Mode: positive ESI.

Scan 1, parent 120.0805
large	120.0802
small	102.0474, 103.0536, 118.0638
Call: The ion is C8H10N+. It comes off at 0.5 min.
Peak formulas, by exact mass: 120.0802 C8H10N+ (precursor); 103.0536 C8H7+ (NH3 lost)

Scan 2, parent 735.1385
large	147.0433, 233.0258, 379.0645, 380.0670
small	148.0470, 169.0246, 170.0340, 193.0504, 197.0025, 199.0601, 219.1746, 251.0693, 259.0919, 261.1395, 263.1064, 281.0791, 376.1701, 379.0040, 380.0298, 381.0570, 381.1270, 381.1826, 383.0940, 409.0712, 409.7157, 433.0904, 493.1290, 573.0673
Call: The ion is C30H32NaO20+. It comes off at 1.3 min.
Peak formulas, by exact mass: 383.0940 C15H20NaO10+; 251.0693 C16H11O3+; 233.0258 C6H10NaO8+; 147.0433 C9H7O2+

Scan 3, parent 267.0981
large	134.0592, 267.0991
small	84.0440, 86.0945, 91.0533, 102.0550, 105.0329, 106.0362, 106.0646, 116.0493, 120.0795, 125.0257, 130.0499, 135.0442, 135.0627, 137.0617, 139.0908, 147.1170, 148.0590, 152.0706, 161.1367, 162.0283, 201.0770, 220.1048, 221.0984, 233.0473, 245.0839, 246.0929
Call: C12H15N2O5+; most likely C12H14N2O5 as [M+H]+. No structure assigned. Likely class: Carboxylic acids and derivatives. It comes off at 1.7 min.
Structure candidates for C12H14N2O5 [M+H]+, most likely first: CNc1ccccc1C(=O)NC(CC(=O)O)C(=O)O (in silico) (21%); none of these (79%)
Peak formulas, by exact mass: 267.0991 C12H15N2O5+ (precursor); 134.0592 C8H8NO+; 130.0499 C5H8NO3+; 106.0646 C7H8N+; 91.0533 C7H7+

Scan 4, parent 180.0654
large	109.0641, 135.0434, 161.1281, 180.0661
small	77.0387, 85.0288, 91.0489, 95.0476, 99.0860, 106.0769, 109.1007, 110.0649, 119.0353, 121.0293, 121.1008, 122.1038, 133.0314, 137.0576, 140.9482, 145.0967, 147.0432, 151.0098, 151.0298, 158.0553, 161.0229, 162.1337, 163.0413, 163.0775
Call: The ion is C9H10NO3+. It comes off at 2.0 min.
Peak formulas, by exact mass: 180.0661 C9H10NO3+ (precursor); 135.0434 C8H7O2+ (CH3NO lost); 109.0641 C7H9O+ (C2HNO2 lost); 85.0288 C4H5O2+ (C5H5NO lost); 77.0387 C6H5+

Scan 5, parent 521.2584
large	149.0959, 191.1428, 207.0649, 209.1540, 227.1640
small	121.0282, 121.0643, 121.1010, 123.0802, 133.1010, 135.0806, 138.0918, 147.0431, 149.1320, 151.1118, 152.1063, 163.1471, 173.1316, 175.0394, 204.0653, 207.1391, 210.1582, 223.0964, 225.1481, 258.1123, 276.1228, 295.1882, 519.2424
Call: C24H41O12+; most likely C24H40O12 as [M+H]+. No structure assigned. Likely class: Fatty Acyls. It comes off at 2.0 min.
Peak formulas, by exact mass: 227.1640 C13H23O3+; 225.1481 C13H21O3+; 223.0964 C12H15O4+; 209.1540 C13H21O2+; 207.0649 C11H11O4+; 191.1428 C13H19O+; 175.0394 C10H7O3+; 173.1316 C13H17+; 163.1471 C12H19+; 151.1118 C10H15O+; 149.1320 C11H17+; 149.0959 C10H13O+; 147.0431 C9H7O2+; 135.0806 C9H11O+; 133.1010 C10H13+; 123.0802 C8H11O+; 121.1010 C9H13+; 121.0643 C8H9O+; 121.0282 C7H5O2+

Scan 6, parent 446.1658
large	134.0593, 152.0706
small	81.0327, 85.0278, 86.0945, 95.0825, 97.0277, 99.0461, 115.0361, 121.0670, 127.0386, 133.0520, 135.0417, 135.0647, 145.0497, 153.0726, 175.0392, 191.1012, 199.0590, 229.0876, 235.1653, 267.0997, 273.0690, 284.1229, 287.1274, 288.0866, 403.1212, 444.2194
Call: C19H28NO11+; most likely C19H27NO11 as [M+H]+. No structure assigned. It comes off at 2.2 min.
Structure candidates for C19H27NO11 [M+H]+, most likely first: Lucuminamide, NC(=O)C(OC1OC(COC2OCC(O)C(O)C2O)C(O)C(O)C1O)c1ccccc1 (7%); CNc1ccccc1C(=O)OC1OC(COC2OCC(O)C(O)C2O)C(O)C(O)C1O (in silico) (5%); CNc1ccccc1C(=O)OC1OC(COC2OCC(O)(CO)C2O)C(O)C(O)C1O (in silico) (3%); none of these (85%)
Peak formulas, by exact mass: 152.0706 C8H10NO2+; 134.0593 C8H8NO+; 127.0386 C6H7O3+; 85.0278 C4H5O2+

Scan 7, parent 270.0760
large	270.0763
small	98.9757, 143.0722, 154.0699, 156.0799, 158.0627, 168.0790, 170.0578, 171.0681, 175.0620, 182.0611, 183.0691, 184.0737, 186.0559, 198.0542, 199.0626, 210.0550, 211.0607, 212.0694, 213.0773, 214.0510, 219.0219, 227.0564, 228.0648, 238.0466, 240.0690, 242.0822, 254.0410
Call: C15H12NO4+; most likely C15H11NO4 as [M+H]+. No structure assigned. It comes off at 2.4 min.
Structure candidates for C15H11NO4 [M+H]+, most likely first: 2-methoxy-5-methyl-10H-acridine-1,4,9-trione, COC1=CC(=O)c2[nH]c3c(C)cccc3c(=O)c2C1=O (8%); COC1=CC(=O)c2c(c(=O)c3ccccc3n2C)C1=O (in silico) (5%); none of these (87%)
Peak formulas, by exact mass: 270.0763 C15H12NO4+ (precursor); 242.0822 C14H12NO3+ (CO lost); 228.0648 C13H10NO3+ (C2H2O lost); 227.0564 C13H9NO3+•; 212.0694 C13H10NO2+ (C2H2O2 lost); 210.0550 C13H8NO2+ (C2H4O2 lost); 199.0626 C12H9NO2+•; 198.0542 C12H8NO2+ (C3H4O2 lost); 175.0620 C10H9NO2+•; 171.0681 C11H9NO+•; 156.0799 C11H10N+; 143.0722 C10H9N+•

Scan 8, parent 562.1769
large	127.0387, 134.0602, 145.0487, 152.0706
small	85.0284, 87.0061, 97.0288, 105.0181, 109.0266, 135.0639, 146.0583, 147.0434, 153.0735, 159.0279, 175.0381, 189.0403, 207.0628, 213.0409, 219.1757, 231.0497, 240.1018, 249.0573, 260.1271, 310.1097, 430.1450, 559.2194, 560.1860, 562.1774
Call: C23H32NO15+; most likely C23H31NO15 as [M+H]+. No structure assigned. It comes off at 2.5 min.
Peak formulas, by exact mass: 562.1774 C23H32NO15+ (precursor); 240.1018 C15H14NO2+; 231.0497 C9H11O7+; 175.0381 C10H7O3+; 152.0706 C8H10NO2+; 147.0434 C9H7O2+; 145.0487 C6H9O4+; 134.0602 C8H8NO+; 127.0387 C6H7O3+; 105.0181 C3H5O4+; 97.0288 C5H5O2+; 85.0284 C4H5O2+

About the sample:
Organism: Citrus sinensis
Mass spectrometer: maXis 4G
Preparation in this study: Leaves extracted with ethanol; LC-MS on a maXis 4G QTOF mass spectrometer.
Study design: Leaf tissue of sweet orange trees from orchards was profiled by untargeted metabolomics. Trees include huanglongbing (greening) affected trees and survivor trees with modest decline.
Method: maXis 4G LC-MS
Extract: ethanol
Material: leaf
Study: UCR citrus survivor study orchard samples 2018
